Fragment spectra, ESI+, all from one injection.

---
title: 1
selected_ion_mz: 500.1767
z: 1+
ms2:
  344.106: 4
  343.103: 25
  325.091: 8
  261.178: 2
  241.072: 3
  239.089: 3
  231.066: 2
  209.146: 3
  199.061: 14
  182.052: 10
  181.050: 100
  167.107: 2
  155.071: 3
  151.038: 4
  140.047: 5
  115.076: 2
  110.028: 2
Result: C22H30NO12+; most likely C22H26O12 as [M+NH4]+. No structure assigned. tR 176 s.
Possible structures for C22H26O12 [M+NH4]+ (probability): 4-Hydroxy-2-methoxyphenol 1-O-(6-O-syringoyl)glucoside, COc1cc(O)ccc1OC1OC(COC(=O)c2cc(OC)c(O)c(OC)c2)C(O)C(O)C1O: 23% | COc1cc(OC2OC(COC(=O)c3cc(OC)c(O)c(OC)c3)C(O)C(O)C2O)ccc1O: 12% | not listed: 65%
Peaks: 151.038 = C8H7O3+ | 181.050 = C9H9O4+ | 199.061 = C9H11O5+ | 325.091 = C15H17O8+ (C7H13NO4 lost) | 343.103 = C15H19O9+ (C7H11NO3 lost)

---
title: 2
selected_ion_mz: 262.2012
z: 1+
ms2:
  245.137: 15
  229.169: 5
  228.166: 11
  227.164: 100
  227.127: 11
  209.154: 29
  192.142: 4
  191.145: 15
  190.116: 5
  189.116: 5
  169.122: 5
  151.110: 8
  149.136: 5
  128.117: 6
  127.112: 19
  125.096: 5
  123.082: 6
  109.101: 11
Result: C13H28NO4+; most likely C13H24O4 as [M+NH4]+. No structure assigned. tR 180 s.
Peaks: 109.101 = C8H13+ (C5H15NO4 lost) | 125.096 = C8H13O+ (C5H15NO3 lost) | 127.112 = C8H15O+ (C5H13NO3 lost) | 151.110 = C10H15O+ (C3H13NO3 lost) | 169.122 = C10H17O2+ (C3H11NO2 lost) | 209.154 = C13H21O2+ (2 H2O + NH3 lost) | 227.164 = C13H23O3+ (H2O + NH3 lost)

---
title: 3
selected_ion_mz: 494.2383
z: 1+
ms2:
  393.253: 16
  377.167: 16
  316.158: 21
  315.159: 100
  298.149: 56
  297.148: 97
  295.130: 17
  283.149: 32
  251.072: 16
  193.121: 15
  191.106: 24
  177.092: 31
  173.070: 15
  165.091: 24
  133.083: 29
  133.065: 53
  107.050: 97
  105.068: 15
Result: Composition C25H36NO9+; not identified further. tR 200 s.
Peaks: 107.050 = C7H7O+ | 133.065 = C9H9O+ | 165.091 = C10H13O2+ | 177.092 = C11H13O2+ | 191.106 = C12H15O2+ | 193.121 = C12H17O2+ | 251.072 = C16H11O3+ | 283.149 = C22H19+ | 297.148 = C19H21O3+ (C6H15NO6 lost) | 298.149 = C11H24NO8+ (C14H12O lost) | 315.159 = C19H23O4+ (C6H13NO5 lost) | 316.158 = C11H26NO9+ (C14H10 lost)

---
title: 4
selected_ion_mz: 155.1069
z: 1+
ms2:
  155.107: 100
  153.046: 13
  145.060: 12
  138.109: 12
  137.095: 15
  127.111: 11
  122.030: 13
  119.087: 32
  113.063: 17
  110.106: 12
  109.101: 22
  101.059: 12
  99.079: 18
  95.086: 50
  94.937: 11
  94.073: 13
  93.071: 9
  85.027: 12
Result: C9H15O2+; most likely C9H14O2 as [M+H]+. No structure assigned. Class: Lactones. tR 232 s.
Possible structures for C9H14O2 [M+H]+ (probability): Octahydrocoumarin, trans-(-)-, O=C1CCC2CCCCC2O1: 16% | 5-pent-1-enyloxolan-2-one, CCCC=CC1CCC(=O)O1: 16% | 5-(3-methylbut-1-enyl)oxolan-2-one, CC(C)C=CC1CCC(=O)O1: 5% | 5-(2,2-dimethylcyclopropyl)oxolan-2-one, CC1(C)CC1C1CCC(=O)O1: 3% | not listed: 60%
Peaks: 85.027 = C4H5O2+ (C5H10 lost) | 93.071 = C7H9+ (C2H6O2 lost) | 95.086 = C7H11+ (C2H4O2 lost) | 99.079 = C6H11O+ (C3H4O lost) | 101.059 = C5H9O2+ (C4H6 lost) | 109.101 = C8H13+ (CH2O2 lost) | 119.087 = C9H11+ (2 H2O lost) | 127.111 = C8H15O+ (CO lost) | 137.095 = C9H13O+ (H2O lost) | 155.107 = C9H15O2+ precursor

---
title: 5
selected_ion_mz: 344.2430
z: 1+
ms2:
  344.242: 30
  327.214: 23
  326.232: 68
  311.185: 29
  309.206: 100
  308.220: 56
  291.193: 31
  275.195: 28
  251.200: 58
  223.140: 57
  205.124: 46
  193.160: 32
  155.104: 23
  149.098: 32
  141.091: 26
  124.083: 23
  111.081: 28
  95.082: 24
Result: Ion formula probably C18H34NO5+. tR 253 s.
Peaks: 111.081 = C7H11O+ | 141.091 = C8H13O2+ | 193.160 = C13H21O+ (C5H13NO4 lost) | 251.200 = C16H27O2+ (C2H7NO3 lost) | 291.193 = C18H27O3+ (2 H2O + NH3 lost) | 308.220 = C18H30NO3+ (2 H2O lost) | 309.206 = C18H29O4+ (H2O + NH3 lost) | 326.232 = C18H32NO4+ (H2O lost) | 327.214 = C18H31O5+ (NH3 lost) | 344.242 = C18H34NO5+ precursor

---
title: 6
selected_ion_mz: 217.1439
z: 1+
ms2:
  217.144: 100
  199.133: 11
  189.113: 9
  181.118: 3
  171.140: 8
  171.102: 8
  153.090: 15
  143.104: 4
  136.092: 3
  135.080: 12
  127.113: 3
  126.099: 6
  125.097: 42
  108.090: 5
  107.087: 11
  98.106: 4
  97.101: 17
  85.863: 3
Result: Composition C11H21O4+; not identified further. tR 265 s.
Peaks: 97.101 = C7H13+ (C4H8O4 lost) | 107.087 = C8H11+ (C3H10O4 lost) | 125.097 = C8H13O+ (C3H8O3 lost) | 127.113 = C8H15O+ (C3H6O3 lost) | 135.080 = C9H11O+ (C2H10O3 lost) | 153.090 = C9H13O2+ (C2H8O2 lost) | 171.102 = C9H15O3+ (C2H6O lost) | 189.113 = C9H17O4+ (C2H4 lost) | 199.133 = C11H19O3+ (H2O lost) | 217.144 = C11H21O4+ precursor

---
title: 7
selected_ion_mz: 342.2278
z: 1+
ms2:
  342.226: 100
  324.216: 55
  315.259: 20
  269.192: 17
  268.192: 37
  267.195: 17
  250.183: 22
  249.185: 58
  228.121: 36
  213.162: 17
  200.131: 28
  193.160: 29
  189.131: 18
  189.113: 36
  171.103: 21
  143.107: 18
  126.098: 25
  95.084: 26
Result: Ion formula probably C18H32NO5+. tR 276 s.
Peaks: 143.107 = C8H15O2+ (C10H17NO3 lost) | 171.103 = C9H15O3+ (C9H17NO2 lost) | 189.113 = C9H17O4+ (C9H15NO lost) | 193.160 = C13H21O+ (C5H11NO4 lost) | 213.162 = C16H21+ (C2H11NO5 lost) | 228.121 = C11H18NO4+ (C7H14O lost) | 249.185 = C16H25O2+ (C2H7NO3 lost) | 267.195 = C16H27O3+ (C2H5NO2 lost) | 268.192 = C15H26NO3+ (C3H6O2 lost) | 324.216 = C18H30NO4+ (H2O lost) | 342.226 = C18H32NO5+ precursor

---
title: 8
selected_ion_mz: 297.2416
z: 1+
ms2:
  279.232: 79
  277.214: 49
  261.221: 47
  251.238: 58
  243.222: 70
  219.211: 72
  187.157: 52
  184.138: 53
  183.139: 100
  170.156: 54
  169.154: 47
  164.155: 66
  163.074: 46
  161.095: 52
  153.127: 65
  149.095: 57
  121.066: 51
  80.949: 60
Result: Ion formula probably C18H33O3+. tR 396 s.
Peaks: 121.066 = C8H9O+ (C10H24O2 lost) | 149.095 = C10H13O+ (C8H20O2 lost) | 153.127 = C10H17O+ (C8H16O2 lost) | 161.095 = C11H13O+ (C7H20O2 lost) | 183.139 = C11H19O2+ (C7H14O lost) | 219.211 = C16H27+ (C2H6O3 lost) | 251.238 = C17H31O+ (CH2O2 lost) | 261.221 = C18H29O+ (2 H2O lost) | 279.232 = C18H31O2+ (H2O lost)

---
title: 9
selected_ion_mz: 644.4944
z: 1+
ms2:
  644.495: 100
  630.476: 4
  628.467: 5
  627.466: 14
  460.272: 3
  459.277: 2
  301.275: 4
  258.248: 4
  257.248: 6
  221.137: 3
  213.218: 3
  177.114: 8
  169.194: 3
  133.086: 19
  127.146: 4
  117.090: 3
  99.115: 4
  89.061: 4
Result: Composition C32H70NO11+; not identified further. tR 407 s.
Peaks: 89.061 = C4H9O2+ | 99.115 = C7H15+ | 117.090 = C6H13O2+ | 133.086 = C6H13O3+ | 169.194 = C12H25+ | 221.137 = C10H21O5+ | 257.248 = C16H33O2+ | 301.275 = C18H37O3+ | 459.277 = C20H43O11+ (C12H27N lost) | 460.272 = C19H42NO11+ (C13H28 lost) | 627.466 = C32H67O11+ (NH3 lost) | 644.495 = C32H70NO11+ precursor

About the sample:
Organism: Homo sapiens
Instrument: maXis
Run details: time: week 9; clinical group: healthy; material: skin swab, Face; treatment: personal products resumed; method: C18 positive ESI, maXis Q-TOF
Dataset: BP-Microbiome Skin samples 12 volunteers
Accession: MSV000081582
